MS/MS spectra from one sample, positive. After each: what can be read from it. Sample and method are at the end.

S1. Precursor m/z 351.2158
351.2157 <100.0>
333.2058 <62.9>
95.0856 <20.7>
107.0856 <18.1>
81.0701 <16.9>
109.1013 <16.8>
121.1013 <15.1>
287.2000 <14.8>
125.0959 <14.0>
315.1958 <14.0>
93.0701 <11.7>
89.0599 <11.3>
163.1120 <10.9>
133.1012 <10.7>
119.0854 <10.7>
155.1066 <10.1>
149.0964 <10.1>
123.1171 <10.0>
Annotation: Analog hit: FA 18:2;O3 | [M+H-2H2O]+ | delta +58.0055 | +C2H2O2. Ion formula C20H31O5+. The link is tentative. Observed at 267 s.
Peak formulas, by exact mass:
m/z 351.2157 precursor
m/z 333.2058 C20H29O4+
m/z 315.1958 C20H27O3+
m/z 287.2000 C19H27O2+
m/z 163.1120 C11H15O+
m/z 155.1066 C9H15O2+
m/z 149.0964 C10H13O+
m/z 123.1171 C9H15+
m/z 119.0854 C9H11+
m/z 109.1013 C8H13+
m/z 107.0856 C8H11+
m/z 95.0856 C7H11+
m/z 93.0701 C7H9+
m/z 81.0701 C6H9+

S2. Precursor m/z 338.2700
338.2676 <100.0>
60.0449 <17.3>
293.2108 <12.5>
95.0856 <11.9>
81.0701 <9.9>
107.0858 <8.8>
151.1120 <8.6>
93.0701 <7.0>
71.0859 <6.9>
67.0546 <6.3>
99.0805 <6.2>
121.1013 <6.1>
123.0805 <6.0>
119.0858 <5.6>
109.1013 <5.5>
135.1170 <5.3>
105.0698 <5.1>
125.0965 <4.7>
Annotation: Ion formula C20H36NO3+; adduct and structure open. Observed at 275 s.
Peak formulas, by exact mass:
m/z 338.2676 precursor
m/z 293.2108 C18H29O3+
m/z 151.1120 C10H15O+
m/z 135.1170 C10H15+
m/z 119.0858 C9H11+
m/z 109.1013 C8H13+
m/z 107.0858 C8H11+
m/z 105.0698 C8H9+
m/z 99.0805 C6H11O+
m/z 95.0856 C7H11+
m/z 93.0701 C7H9+
m/z 81.0701 C6H9+
m/z 71.0859 C5H11+
m/z 67.0546 C5H7+

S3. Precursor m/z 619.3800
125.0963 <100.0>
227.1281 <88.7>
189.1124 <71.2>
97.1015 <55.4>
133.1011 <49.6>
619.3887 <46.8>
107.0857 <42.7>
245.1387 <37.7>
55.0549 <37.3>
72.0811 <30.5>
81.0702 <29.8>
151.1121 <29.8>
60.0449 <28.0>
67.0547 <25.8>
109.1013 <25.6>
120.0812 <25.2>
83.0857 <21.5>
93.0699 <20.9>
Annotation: Ion formula C30H55N2O11+; adduct and structure open. This ion alone may not settle the call. Observed at 276 s.
Peak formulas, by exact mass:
m/z 245.1387 C12H21O5+
m/z 227.1281 C12H19O4+
m/z 189.1124 C9H17O4+
m/z 151.1121 C10H15O+
m/z 120.0812 C8H10N+
m/z 109.1013 C8H13+
m/z 107.0857 C8H11+
m/z 97.1015 C7H13+
m/z 93.0699 C7H9+
m/z 83.0857 C6H11+
m/z 81.0702 C6H9+
m/z 72.0811 C4H10N+
m/z 67.0547 C5H7+
m/z 60.0449 C2H6NO+
m/z 55.0549 C4H7+

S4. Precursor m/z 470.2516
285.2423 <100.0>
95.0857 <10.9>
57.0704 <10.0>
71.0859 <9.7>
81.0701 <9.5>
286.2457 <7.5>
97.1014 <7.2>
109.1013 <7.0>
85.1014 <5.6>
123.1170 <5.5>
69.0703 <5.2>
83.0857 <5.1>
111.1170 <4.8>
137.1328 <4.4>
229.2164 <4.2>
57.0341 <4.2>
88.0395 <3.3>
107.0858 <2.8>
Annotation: Ion formula C20H41NO9P+; adduct and structure open. Observed at 276 s.
Peak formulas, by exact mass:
m/z 285.2423 C17H33O3+
m/z 229.2164 C14H29O2+
m/z 137.1328 C10H17+
m/z 123.1170 C9H15+
m/z 111.1170 C8H15+
m/z 109.1013 C8H13+
m/z 97.1014 C7H13+
m/z 95.0857 C7H11+
m/z 85.1014 C6H13+
m/z 83.0857 C6H11+
m/z 81.0701 C6H9+
m/z 71.0859 C5H11+
m/z 69.0703 C5H9+
m/z 57.0704 C4H9+
m/z 57.0341 C3H5O+

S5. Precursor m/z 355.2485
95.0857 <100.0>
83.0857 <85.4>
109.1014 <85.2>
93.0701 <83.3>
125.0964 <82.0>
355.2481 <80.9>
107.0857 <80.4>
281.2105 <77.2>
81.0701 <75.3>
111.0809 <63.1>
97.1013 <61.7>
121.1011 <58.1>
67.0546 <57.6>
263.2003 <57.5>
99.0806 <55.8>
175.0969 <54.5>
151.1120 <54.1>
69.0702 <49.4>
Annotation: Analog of FA 18:2;O; mass difference +58.0055, +C2H2O2. That gives C20H34O5 ([M+H]+). The formula is firmer than the structure. Observed at 277 s.
Peak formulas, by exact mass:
m/z 355.2481 precursor
m/z 111.0809 C7H11O+
m/z 109.1014 C8H13+
m/z 107.0857 C8H11+
m/z 99.0806 C6H11O+
m/z 97.1013 C7H13+
m/z 95.0857 C7H11+
m/z 93.0701 C7H9+
m/z 83.0857 C6H11+
m/z 81.0701 C6H9+
m/z 69.0702 C5H9+
m/z 67.0546 C5H7+

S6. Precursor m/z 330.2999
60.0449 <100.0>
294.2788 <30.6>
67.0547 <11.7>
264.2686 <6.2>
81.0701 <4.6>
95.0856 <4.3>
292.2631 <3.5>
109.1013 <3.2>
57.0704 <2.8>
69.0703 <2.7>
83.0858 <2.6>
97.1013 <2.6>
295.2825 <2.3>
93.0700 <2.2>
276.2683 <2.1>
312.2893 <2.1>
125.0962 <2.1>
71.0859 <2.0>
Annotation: Ion C19H40NO3+, likely [M+H]+ of C19H39NO3; structure open. Observed at 286 s.
Peak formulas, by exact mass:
m/z 294.2788 C19H36NO+
m/z 264.2686 C18H34N+
m/z 95.0856 C7H11+
m/z 81.0701 C6H9+
m/z 67.0547 C5H7+
m/z 60.0449 C2H6NO+
Structure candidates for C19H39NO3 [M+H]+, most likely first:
Penaresidin A, CCC(C)C(O)CCCCCCCCCCC1NC(CO)C1O: 0.06
CCC(C)CC(O)CCCCCCCCCC1NC(CO)C1O: 0.04
something else: 0.90

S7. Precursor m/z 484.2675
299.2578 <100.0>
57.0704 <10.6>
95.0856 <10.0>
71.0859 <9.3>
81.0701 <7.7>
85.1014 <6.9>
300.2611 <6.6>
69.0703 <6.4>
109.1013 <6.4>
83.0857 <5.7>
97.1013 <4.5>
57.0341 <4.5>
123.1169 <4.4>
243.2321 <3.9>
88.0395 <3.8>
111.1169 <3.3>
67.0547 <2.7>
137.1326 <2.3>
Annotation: Ion formula C21H43NO9P+; adduct and structure open. Likely class: Glycerophospholipids. Observed at 288 s.
Peak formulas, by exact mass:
m/z 299.2578 C18H35O3+
m/z 123.1169 C9H15+
m/z 109.1013 C8H13+
m/z 97.1013 C7H13+
m/z 95.0856 C7H11+
m/z 85.1014 C6H13+
m/z 83.0857 C6H11+
m/z 81.0701 C6H9+
m/z 71.0859 C5H11+
m/z 69.0703 C5H9+
m/z 57.0704 C4H9+
m/z 57.0341 C3H5O+

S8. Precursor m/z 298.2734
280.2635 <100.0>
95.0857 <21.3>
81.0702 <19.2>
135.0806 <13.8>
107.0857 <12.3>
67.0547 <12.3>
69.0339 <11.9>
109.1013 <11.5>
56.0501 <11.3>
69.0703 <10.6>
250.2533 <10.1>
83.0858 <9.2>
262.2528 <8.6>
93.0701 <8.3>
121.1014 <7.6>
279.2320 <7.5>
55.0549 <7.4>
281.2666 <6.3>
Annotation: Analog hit: SPB 17:1;O2 | [M+H]+ | delta +12.0000 | +C. Likely C18H35NO2, observed as [M+H]+. The scaffold is a hypothesis. Observed at 290 s.
Peak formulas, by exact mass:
m/z 280.2635 C18H34NO+
m/z 262.2528 C18H32N+
m/z 250.2533 C17H32N+
m/z 109.1013 C8H13+
m/z 107.0857 C8H11+
m/z 95.0857 C7H11+
m/z 93.0701 C7H9+
m/z 83.0858 C6H11+
m/z 81.0702 C6H9+
m/z 69.0703 C5H9+
m/z 69.0339 C4H5O+
m/z 67.0547 C5H7+
m/z 56.0501 C3H6N+
m/z 55.0549 C4H7+

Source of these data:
Source: Homo sapiens
Acquired on: Q Exactive
Study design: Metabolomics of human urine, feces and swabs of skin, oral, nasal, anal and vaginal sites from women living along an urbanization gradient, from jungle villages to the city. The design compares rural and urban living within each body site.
Method: C18 positive ESI, Q Exactive
Clinical group: healthy
Extract: ethanol-water (9:1)
Material: vagina
Dataset: Amerindians UrbanizationGradient
Repository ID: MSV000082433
